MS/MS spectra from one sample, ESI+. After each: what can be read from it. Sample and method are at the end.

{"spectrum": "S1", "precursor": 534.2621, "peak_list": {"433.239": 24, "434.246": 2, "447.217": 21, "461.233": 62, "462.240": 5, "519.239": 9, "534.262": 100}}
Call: No confident match or formula. It comes off at 11.5 min.

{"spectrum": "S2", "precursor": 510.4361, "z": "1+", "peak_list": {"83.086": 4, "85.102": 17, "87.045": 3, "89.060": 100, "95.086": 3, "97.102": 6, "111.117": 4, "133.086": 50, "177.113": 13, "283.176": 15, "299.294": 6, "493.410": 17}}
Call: Ion C27H60NO7+, likely [M+NH4]+ of C27H56O7; structure open. Likely class: Organooxygen compounds. It comes off at 11.5 min.
Structure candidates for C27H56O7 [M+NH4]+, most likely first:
  CCCCCCCCCCCCCCCOCCOCCOCCOCCOCCOCCO, p=50%
  other, p=50%
Peak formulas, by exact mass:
  m/z 283.176 C12H27O7+
  m/z 111.117 C8H15+
  m/z 97.102 C7H13+
  m/z 85.102 C6H13+
  m/z 83.086 C6H11+

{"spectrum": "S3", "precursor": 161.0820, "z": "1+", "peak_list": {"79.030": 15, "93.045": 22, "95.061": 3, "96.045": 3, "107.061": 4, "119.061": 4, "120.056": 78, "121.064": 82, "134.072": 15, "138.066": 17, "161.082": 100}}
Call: The ion is C8H9N4+. It comes off at 11.5 min.
Peak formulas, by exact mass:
  m/z 161.082 C8H9N4+ (precursor)
  m/z 134.072 C7H8N3+ loss of HCN
  m/z 121.064 C6H7N3+•
  m/z 120.056 C6H6N3+ loss of C2H3N
  m/z 119.061 C7H7N2+ loss of CH2N2
  m/z 107.061 C6H7N2+ loss of C2H2N2
  m/z 95.061 C5H7N2+ loss of C3H2N2
  m/z 93.045 C5H5N2+ loss of C3H4N2
  m/z 79.030 C4H3N2+ loss of C4H6N2

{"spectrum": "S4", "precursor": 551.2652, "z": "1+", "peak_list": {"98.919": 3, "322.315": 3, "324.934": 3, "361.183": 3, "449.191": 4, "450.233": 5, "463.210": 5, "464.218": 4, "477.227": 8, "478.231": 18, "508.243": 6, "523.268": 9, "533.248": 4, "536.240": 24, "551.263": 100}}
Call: Unknown. It comes off at 11.5 min.

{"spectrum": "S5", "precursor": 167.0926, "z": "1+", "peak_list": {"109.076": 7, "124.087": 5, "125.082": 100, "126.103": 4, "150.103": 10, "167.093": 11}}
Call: Ion C7H11N4O+, likely [M+H]+ of C7H10N4O; structure open. It comes off at 11.5 min.
Structure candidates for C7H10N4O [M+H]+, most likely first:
  CC(=O)Nc1nc(C)nc(C)n1 (in silico), p=9%
  CC(=O)Nc1nnc(C)c(C)n1 (in silico), p=5%
  N-(4-amino-2-methylpyrimidin-5-yl)acetamide, CC(=O)Nc1cnc(C)nc1N, p=4%
  other, p=82%
Peak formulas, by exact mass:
  m/z 167.093 C7H11N4O+ (precursor)
  m/z 125.082 C5H9N4+ loss of C2H2O
  m/z 124.087 C6H10N3+ loss of HNCO
  m/z 109.076 C6H9N2+ loss of CH2N2O

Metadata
Source given for the study: environmental samples
Mass spectrometer: Q Exactive
Preparation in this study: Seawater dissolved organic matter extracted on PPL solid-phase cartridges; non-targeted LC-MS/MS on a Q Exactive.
Extract: PPL solid-phase extraction
Material: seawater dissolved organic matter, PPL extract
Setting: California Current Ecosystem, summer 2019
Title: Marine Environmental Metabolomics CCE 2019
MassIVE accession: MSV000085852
